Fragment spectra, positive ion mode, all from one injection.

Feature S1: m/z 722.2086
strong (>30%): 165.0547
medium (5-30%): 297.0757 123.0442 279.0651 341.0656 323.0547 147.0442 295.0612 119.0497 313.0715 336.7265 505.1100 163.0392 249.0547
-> Likely formula C36H32O15 ([M+NH4]+, ion C36H36NO15+). Confidence 0.97. Retention 5.4 min.
Assigned peaks: 341.0656: C18H13O7+; 323.0547: C18H11O6+; 313.0715: C17H13O6+; 297.0757: C17H13O5+; 295.0612: C17H11O5+; 279.0651: C17H11O4+; 249.0547: C16H9O3+; 165.0547: C9H9O3+; 163.0392: C9H7O3+; 147.0442: C9H7O2+; 123.0442: C7H7O2+; 119.0497: C8H7O+

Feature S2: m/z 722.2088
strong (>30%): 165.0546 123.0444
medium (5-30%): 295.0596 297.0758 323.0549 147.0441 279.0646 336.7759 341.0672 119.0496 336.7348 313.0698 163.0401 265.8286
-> Likely formula C36H32O15 ([M+NH4]+, ion C36H36NO15+). Confidence 0.95. Retention 5.4 min.
Assigned peaks: 341.0672: C18H13O7+; 323.0549: C18H11O6+; 313.0698: C17H13O6+; 297.0758: C17H13O5+; 295.0596: C17H11O5+; 279.0646: C17H11O4+; 165.0546: C9H9O3+; 147.0441: C9H7O2+; 123.0444: C7H7O2+; 119.0496: C8H7O+

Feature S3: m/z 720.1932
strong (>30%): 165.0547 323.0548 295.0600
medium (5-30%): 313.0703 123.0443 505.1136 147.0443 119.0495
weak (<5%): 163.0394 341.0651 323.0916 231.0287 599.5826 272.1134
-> Likely formula C36H30O15 ([M+NH4]+, ion C36H34NO15+). Confidence 0.95. Retention 5.5 min.
Structure candidates for C36H30O15 [M+NH4]+, most likely first: O=C(C=Cc1ccc(O)c2c1C(C(=O)OC(Cc1ccc(O)cc1)C(=O)O)C(c1ccc(O)c(O)c1)O2)OC(Cc1ccc(O)c(O)c1)C(=O)O: 45%; O=C(C=Cc1ccc(O)c2c1C(C(=O)OC(Cc1ccc(O)c(O)c1)C(=O)O)C(c1ccc(O)c(O)c1)O2)OC(Cc1ccc(O)cc1)C(=O)O (in silico): 5%; other: 50%
Assigned peaks: 505.1136: C27H21O10+; 341.0651: C18H13O7+; 323.0916: C19H15O5+; 323.0548: C18H11O6+; 313.0703: C17H13O6+; 295.0600: C17H11O5+; 165.0547: C9H9O3+; 163.0394: C9H7O3+; 147.0443: C9H7O2+; 123.0443: C7H7O2+; 119.0495: C8H7O+

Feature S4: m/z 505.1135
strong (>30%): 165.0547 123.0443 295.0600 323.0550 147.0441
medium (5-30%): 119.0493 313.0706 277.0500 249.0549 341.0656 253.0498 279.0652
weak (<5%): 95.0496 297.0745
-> The ion is C27H21O10+. Possibly formed in the source. Confidence 0.98. Retention 5.5 min.
Assigned peaks: 341.0656: C18H13O7+; 323.0550: C18H11O6+; 313.0706: C17H13O6+; 295.0600: C17H11O5+; 279.0652: C17H11O4+; 277.0500: C17H9O4+; 253.0498: C15H9O4+; 249.0549: C16H9O3+; 165.0547: C9H9O3+; 147.0441: C9H7O2+; 123.0443: C7H7O2+; 119.0493: C8H7O+; 95.0496: C6H7O+

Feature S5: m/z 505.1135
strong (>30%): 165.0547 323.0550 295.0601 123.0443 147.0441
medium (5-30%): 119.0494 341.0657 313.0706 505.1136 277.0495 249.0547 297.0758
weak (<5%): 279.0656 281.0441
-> The ion is C27H21O10+. Possibly formed in the source. Confidence 0.98. Retention 5.5 min.
Assigned peaks: 505.1136: precursor; 341.0657: C18H13O7+; 323.0550: C18H11O6+; 313.0706: C17H13O6+; 297.0758: C17H13O5+; 295.0601: C17H11O5+; 281.0441: C16H9O5+; 279.0656: C17H11O4+; 277.0495: C17H9O4+; 249.0547: C16H9O3+; 165.0547: C9H9O3+; 147.0441: C9H7O2+; 123.0443: C7H7O2+; 119.0494: C8H7O+

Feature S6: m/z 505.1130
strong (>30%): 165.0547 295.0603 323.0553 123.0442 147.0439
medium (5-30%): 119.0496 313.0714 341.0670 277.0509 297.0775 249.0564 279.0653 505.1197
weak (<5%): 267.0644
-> The ion is C27H21O10+. Possibly formed in the source. Confidence 0.98. Retention 5.5 min.
Assigned peaks: 341.0670: C18H13O7+; 323.0553: C18H11O6+; 313.0714: C17H13O6+; 297.0775: C17H13O5+; 295.0603: C17H11O5+; 279.0653: C17H11O4+; 277.0509: C17H9O4+; 267.0644: C16H11O4+; 165.0547: C9H9O3+; 147.0439: C9H7O2+; 123.0442: C7H7O2+; 119.0496: C8H7O+

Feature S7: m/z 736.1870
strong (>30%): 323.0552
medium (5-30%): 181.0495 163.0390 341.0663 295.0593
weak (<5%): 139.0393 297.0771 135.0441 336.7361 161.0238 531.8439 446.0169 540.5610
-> C36H30O16, [M+NH4]+: Salvianolic acid B or an isomer (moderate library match). O(C(=O)C1c2c(C=CC(=O)OC(Cc3ccc(O)c(O)c3)C(=O)O)ccc(O)c2OC1c1ccc(O)c(O)c1)C(Cc1ccc(O)c(O)c1)C(=O)O. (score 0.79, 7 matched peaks). Retention 5.5 min.
Assigned peaks: 341.0663: C18H13O7+; 323.0552: C18H11O6+; 295.0593: C17H11O5+; 181.0495: C9H9O4+; 163.0390: C9H7O3+; 139.0393: C7H7O3+; 135.0441: C8H7O2+

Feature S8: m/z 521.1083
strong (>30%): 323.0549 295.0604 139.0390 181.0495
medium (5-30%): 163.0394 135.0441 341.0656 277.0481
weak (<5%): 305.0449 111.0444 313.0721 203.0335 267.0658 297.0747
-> Likely formula C27H20O11 ([M+H]+, ion C27H21O11+). Confidence 0.97. Retention 5.5 min.
Structure candidates for C27H22O12 [M+H-H2O]+, most likely first: Lithospermic acid, O=C(C=Cc1ccc(O)c2c1C(C(=O)O)C(c1ccc(O)c(O)c1)O2)OC(Cc1ccc(O)c(O)c1)C(=O)O: 9%; O=C(O)C=Cc1ccc(O)c2c1C(C(=O)OC(Cc1ccc(O)c(O)c1)C(=O)O)C(c1ccc(O)c(O)c1)O2: 8%; other: 83%
Assigned peaks: 341.0656: C18H13O7+; 323.0549: C18H11O6+; 295.0604: C17H11O5+; 181.0495: C9H9O4+; 163.0394: C9H7O3+; 139.0390: C7H7O3+; 135.0441: C8H7O2+; 111.0444: C6H7O2+

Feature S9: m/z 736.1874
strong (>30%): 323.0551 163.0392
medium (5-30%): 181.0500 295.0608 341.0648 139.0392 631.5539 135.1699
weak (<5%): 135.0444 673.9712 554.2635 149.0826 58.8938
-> C36H30O16, [M+NH4]+: Salvianolic acid B or an isomer (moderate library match). O=C(C=Cc1ccc(O)c2c1C(C(=O)OC(Cc1ccc(O)c(O)c1)C(=O)O)C(c1ccc(O)c(O)c1)O2)OC(Cc1ccc(O)c(O)c1)C(=O)O. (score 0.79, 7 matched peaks). Retention 5.5 min.
Assigned peaks: 341.0648: C18H13O7+; 323.0551: C18H11O6+; 295.0608: C17H11O5+; 181.0500: C9H9O4+; 163.0392: C9H7O3+; 139.0392: C7H7O3+; 135.0444: C8H7O2+

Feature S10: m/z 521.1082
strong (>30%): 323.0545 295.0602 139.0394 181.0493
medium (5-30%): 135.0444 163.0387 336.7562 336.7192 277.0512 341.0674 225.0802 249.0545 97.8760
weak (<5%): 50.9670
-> Likely formula C27H20O11 ([M+H]+, ion C27H21O11+). Confidence 0.95. Retention 5.6 min.
Structure candidates for C27H22O12 [M+H-H2O]+, most likely first: Lithospermic acid, O=C(C=Cc1ccc(O)c2c1C(C(=O)O)C(c1ccc(O)c(O)c1)O2)OC(Cc1ccc(O)c(O)c1)C(=O)O: 9%; O=C(O)C=Cc1ccc(O)c2c1C(C(=O)OC(Cc1ccc(O)c(O)c1)C(=O)O)C(c1ccc(O)c(O)c1)O2: 8%; other: 83%
Assigned peaks: 341.0674: C18H13O7+; 323.0545: C18H11O6+; 295.0602: C17H11O5+; 277.0512: C17H9O4+; 249.0545: C16H9O3+; 181.0493: C9H9O4+; 163.0387: C9H7O3+; 139.0394: C7H7O3+; 135.0444: C8H7O2+

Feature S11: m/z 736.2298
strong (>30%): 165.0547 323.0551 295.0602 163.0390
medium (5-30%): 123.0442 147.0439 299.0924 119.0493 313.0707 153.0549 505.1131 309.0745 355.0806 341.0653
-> Ion C30H42NO20+; neutral C30H38O20, RDBE 12; structure open. Retention 5.6 min.
Assigned peaks: 355.0806: C19H15O7+; 341.0653: C18H13O7+; 323.0551: C18H11O6+; 313.0707: C17H13O6+; 309.0745: C18H13O5+; 299.0924: C17H15O5+; 295.0602: C17H11O5+; 165.0547: C9H9O3+; 163.0390: C9H7O3+; 153.0549: C8H9O3+; 147.0439: C9H7O2+; 123.0442: C7H7O2+; 119.0493: C8H7O+

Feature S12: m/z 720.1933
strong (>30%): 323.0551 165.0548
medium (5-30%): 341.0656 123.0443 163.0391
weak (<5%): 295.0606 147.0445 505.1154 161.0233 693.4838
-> Likely formula C36H30O15 ([M+NH4]+, ion C36H34NO15+). Confidence 0.98. Retention 5.8 min.
Structure candidates for C36H30O15 [M+NH4]+, most likely first: O=C(C=Cc1ccc(O)c2c1C(C(=O)OC(Cc1ccc(O)cc1)C(=O)O)C(c1ccc(O)c(O)c1)O2)OC(Cc1ccc(O)c(O)c1)C(=O)O: 45%; O=C(C=Cc1ccc(O)c2c1C(C(=O)OC(Cc1ccc(O)c(O)c1)C(=O)O)C(c1ccc(O)c(O)c1)O2)OC(Cc1ccc(O)cc1)C(=O)O (in silico): 5%; other: 50%
Assigned peaks: 341.0656: C18H13O7+; 323.0551: C18H11O6+; 295.0606: C17H11O5+; 165.0548: C9H9O3+; 163.0391: C9H7O3+; 123.0443: C7H7O2+

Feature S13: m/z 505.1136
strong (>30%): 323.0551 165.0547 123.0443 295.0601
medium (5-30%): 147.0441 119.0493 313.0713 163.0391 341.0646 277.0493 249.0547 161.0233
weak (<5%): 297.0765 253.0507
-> The ion is C27H21O10+. Possibly formed in the source. Confidence 0.98. Retention 5.8 min.
Assigned peaks: 341.0646: C18H13O7+; 323.0551: C18H11O6+; 313.0713: C17H13O6+; 297.0765: C17H13O5+; 295.0601: C17H11O5+; 277.0493: C17H9O4+; 253.0507: C15H9O4+; 249.0547: C16H9O3+; 165.0547: C9H9O3+; 163.0391: C9H7O3+; 161.0233: C9H5O3+; 147.0441: C9H7O2+; 123.0443: C7H7O2+; 119.0493: C8H7O+

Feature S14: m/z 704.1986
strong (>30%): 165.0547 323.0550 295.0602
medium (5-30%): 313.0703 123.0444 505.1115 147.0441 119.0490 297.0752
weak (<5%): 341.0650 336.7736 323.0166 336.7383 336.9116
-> Likely formula C36H30O14 ([M+NH4]+, ion C36H34NO14+). Confidence 0.99. Retention 5.8 min.
Structure candidates for C36H30O14 [M+NH4]+, most likely first: O=C(C=Cc1ccc(O)c2c1C(C(=O)OC(Cc1ccc(O)cc1)C(=O)O)C(c1ccc(O)c(O)c1)O2)OC(Cc1ccc(O)cc1)C(=O)O: 43%; other: 57%
Assigned peaks: 505.1115: C27H21O10+; 341.0650: C18H13O7+; 323.0550: C18H11O6+; 313.0703: C17H13O6+; 297.0752: C17H13O5+; 295.0602: C17H11O5+; 165.0547: C9H9O3+; 147.0441: C9H7O2+; 123.0444: C7H7O2+; 119.0490: C8H7O+

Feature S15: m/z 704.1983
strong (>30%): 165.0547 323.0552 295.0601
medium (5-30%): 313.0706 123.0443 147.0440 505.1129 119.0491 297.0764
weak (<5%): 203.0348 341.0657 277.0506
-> Likely formula C36H30O14 ([M+NH4]+, ion C36H34NO14+). Confidence 0.99. Retention 5.8 min.
Structure candidates for C36H30O14 [M+NH4]+, most likely first: O=C(C=Cc1ccc(O)c2c1C(C(=O)OC(Cc1ccc(O)cc1)C(=O)O)C(c1ccc(O)c(O)c1)O2)OC(Cc1ccc(O)cc1)C(=O)O: 43%; other: 57%
Assigned peaks: 505.1129: C27H21O10+; 323.0552: C18H11O6+; 313.0706: C17H13O6+; 297.0764: C17H13O5+; 295.0601: C17H11O5+; 203.0348: C11H7O4+; 165.0547: C9H9O3+; 147.0440: C9H7O2+; 123.0443: C7H7O2+; 119.0491: C8H7O+

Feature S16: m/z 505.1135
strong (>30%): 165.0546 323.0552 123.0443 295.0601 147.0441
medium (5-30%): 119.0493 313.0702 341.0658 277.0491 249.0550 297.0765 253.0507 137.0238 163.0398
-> The ion is C27H21O10+. Possibly formed in the source. Confidence 0.98. Retention 5.8 min.
Assigned peaks: 341.0658: C18H13O7+; 323.0552: C18H11O6+; 313.0702: C17H13O6+; 297.0765: C17H13O5+; 295.0601: C17H11O5+; 277.0491: C17H9O4+; 253.0507: C15H9O4+; 249.0550: C16H9O3+; 165.0546: C9H9O3+; 163.0398: C9H7O3+; 147.0441: C9H7O2+; 137.0238: C7H5O3+; 123.0443: C7H7O2+; 119.0493: C8H7O+

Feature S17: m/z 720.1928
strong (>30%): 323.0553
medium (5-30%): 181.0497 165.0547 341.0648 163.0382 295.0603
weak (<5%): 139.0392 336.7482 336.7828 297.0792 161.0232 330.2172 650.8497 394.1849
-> Likely formula C36H30O15 ([M+NH4]+, ion C36H34NO15+). Confidence 0.97. Retention 5.8 min.
Structure candidates for C36H30O15 [M+NH4]+, most likely first: O=C(C=Cc1ccc(O)c2c1C(C(=O)OC(Cc1ccc(O)cc1)C(=O)O)C(c1ccc(O)c(O)c1)O2)OC(Cc1ccc(O)c(O)c1)C(=O)O: 45%; O=C(C=Cc1ccc(O)c2c1C(C(=O)OC(Cc1ccc(O)c(O)c1)C(=O)O)C(c1ccc(O)c(O)c1)O2)OC(Cc1ccc(O)cc1)C(=O)O (in silico): 5%; other: 50%
Assigned peaks: 341.0648: C18H13O7+; 323.0553: C18H11O6+; 295.0603: C17H11O5+; 181.0497: C9H9O4+; 165.0547: C9H9O3+; 163.0382: C9H7O3+; 139.0392: C7H7O3+

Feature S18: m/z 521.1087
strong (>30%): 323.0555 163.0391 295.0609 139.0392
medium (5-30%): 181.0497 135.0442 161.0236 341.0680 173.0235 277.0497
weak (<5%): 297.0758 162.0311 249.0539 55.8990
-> Likely formula C27H20O11 ([M+H]+, ion C27H21O11+). Confidence 0.94. Retention 5.8 min.
Structure candidates for C27H22O12 [M+H-H2O]+, most likely first: Lithospermic acid, O=C(C=Cc1ccc(O)c2c1C(C(=O)O)C(c1ccc(O)c(O)c1)O2)OC(Cc1ccc(O)c(O)c1)C(=O)O: 9%; O=C(O)C=Cc1ccc(O)c2c1C(C(=O)OC(Cc1ccc(O)c(O)c1)C(=O)O)C(c1ccc(O)c(O)c1)O2: 8%; other: 83%
Assigned peaks: 323.0555: C18H11O6+; 297.0758: C17H13O5+; 295.0609: C17H11O5+; 277.0497: C17H9O4+; 181.0497: C9H9O4+; 163.0391: C9H7O3+; 161.0236: C9H5O3+; 139.0392: C7H7O3+; 135.0442: C8H7O2+

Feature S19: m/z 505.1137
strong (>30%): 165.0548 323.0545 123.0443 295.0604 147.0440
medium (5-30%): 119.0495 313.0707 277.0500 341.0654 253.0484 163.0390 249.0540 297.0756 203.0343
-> The ion is C27H21O10+. Possibly formed in the source. Confidence 0.98. Retention 5.8 min.
Assigned peaks: 341.0654: C18H13O7+; 323.0545: C18H11O6+; 313.0707: C17H13O6+; 297.0756: C17H13O5+; 295.0604: C17H11O5+; 277.0500: C17H9O4+; 249.0540: C16H9O3+; 203.0343: C11H7O4+; 165.0548: C9H9O3+; 163.0390: C9H7O3+; 147.0440: C9H7O2+; 123.0443: C7H7O2+; 119.0495: C8H7O+

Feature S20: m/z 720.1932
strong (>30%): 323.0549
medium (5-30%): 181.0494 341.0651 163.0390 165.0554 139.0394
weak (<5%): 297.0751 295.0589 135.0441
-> Likely formula C36H30O15 ([M+NH4]+, ion C36H34NO15+). Likely class: 2-arylbenzofuran flavonoids. Confidence 0.97. Retention 5.8 min.
Structure candidates for C36H30O15 [M+NH4]+, most likely first: O=C(C=Cc1ccc(O)c2c1C(C(=O)OC(Cc1ccc(O)cc1)C(=O)O)C(c1ccc(O)c(O)c1)O2)OC(Cc1ccc(O)c(O)c1)C(=O)O: 45%; O=C(C=Cc1ccc(O)c2c1C(C(=O)OC(Cc1ccc(O)c(O)c1)C(=O)O)C(c1ccc(O)c(O)c1)O2)OC(Cc1ccc(O)cc1)C(=O)O (in silico): 5%; other: 50%
Assigned peaks: 341.0651: C18H13O7+; 323.0549: C18H11O6+; 181.0494: C9H9O4+; 165.0554: C9H9O3+; 163.0390: C9H7O3+; 139.0394: C7H7O3+

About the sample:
Organism: Zamioculcas zamiifolia
Instrument: Orbitrap Fusion
Sample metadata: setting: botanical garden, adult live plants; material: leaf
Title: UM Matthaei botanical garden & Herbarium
Tags: Plant peptides
Accession: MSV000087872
